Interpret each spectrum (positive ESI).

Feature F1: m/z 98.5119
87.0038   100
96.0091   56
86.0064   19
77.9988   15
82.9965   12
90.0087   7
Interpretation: Not annotated. Observed at 14.1 min.

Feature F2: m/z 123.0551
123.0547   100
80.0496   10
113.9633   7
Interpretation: Likely formula C6H6N2O ([M+H]+, ion C6H7N2O+). Observed at 14.4 min.
Peaks:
  123.0547 C6H7N2O+ precursor
  80.0496 C5H6N+ (loss of HNCO)
Candidates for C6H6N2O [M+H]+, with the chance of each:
  Nicotinamide, NC(=O)c1cccnc1: 0.21
  Isonicotinamide, NC(=O)c1ccncc1: 0.06
  4H-pyrrolo[1,2-e][1,2,5]oxadiazine, C1=NOc2cccn2C1: 0.03
  not listed: 0.70

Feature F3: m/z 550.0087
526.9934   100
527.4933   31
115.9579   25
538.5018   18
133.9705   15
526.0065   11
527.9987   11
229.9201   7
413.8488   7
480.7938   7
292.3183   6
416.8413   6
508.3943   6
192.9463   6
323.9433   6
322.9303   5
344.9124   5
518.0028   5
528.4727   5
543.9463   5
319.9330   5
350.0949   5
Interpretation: Unassigned. Observed at 13.8 min.

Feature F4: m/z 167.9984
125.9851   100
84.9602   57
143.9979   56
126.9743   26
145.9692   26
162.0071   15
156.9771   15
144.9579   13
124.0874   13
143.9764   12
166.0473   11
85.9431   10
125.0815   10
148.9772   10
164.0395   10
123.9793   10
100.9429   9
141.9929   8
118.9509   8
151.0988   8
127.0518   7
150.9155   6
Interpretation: No confident match or formula. Observed at 14.0 min.

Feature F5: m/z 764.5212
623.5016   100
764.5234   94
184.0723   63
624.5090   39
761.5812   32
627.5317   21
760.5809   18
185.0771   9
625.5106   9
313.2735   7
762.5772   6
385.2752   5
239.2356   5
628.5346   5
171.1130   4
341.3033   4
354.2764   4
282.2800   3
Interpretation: Ion formula C43H75NO8P+; adduct and structure open. Observed at 13.1 min.
Peaks:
  764.5234 C43H75NO8P+ precursor
  627.5317 C41H71O4+ (loss of C2H4NO4P)
  624.5090 C37H71NO4P+ (loss of C6H4O4)
  623.5016 C41H67O4+ (loss of C2H8NO4P)
  313.2735 C19H37O3+
  239.2356 C16H31O+
  184.0723 C5H15NO4P+

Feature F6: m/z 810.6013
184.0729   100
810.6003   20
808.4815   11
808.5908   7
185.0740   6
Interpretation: Fragments are those of a phosphatidylcholine. Mass fits PC 38:4, C46H84NO8P, as [M+H]+. Observed at 13.1 min.
Peaks:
  810.6003 C46H85NO8P+ precursor
  184.0729 C5H15NO4P+

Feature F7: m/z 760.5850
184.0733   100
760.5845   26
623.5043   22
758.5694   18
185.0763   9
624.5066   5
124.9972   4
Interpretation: phosphatidylcholine; PC 34:1; C42H82NO8P; [M+H]+. Observed at 13.2 min.
Peaks:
  760.5845 C42H83NO8P+ precursor
  623.5043 C41H67O4+ (loss of CH16NO4P)
  184.0733 C5H15NO4P+

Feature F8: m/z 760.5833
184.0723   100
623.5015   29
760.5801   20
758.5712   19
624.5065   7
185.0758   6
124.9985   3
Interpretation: [M+H]+ of PC 34:1, C42H82NO8P (rule-based lipid annotation). Observed at 13.1 min.
Peaks:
  760.5801 C42H83NO8P+ precursor
  184.0723 C5H15NO4P+

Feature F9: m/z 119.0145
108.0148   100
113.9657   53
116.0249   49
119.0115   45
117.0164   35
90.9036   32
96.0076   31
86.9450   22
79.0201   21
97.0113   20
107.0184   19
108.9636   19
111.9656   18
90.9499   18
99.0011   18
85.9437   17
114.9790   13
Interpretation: Unassigned. Observed at 14.0 min.

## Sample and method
MS platform: maXis
Run type: pooled QC
Project: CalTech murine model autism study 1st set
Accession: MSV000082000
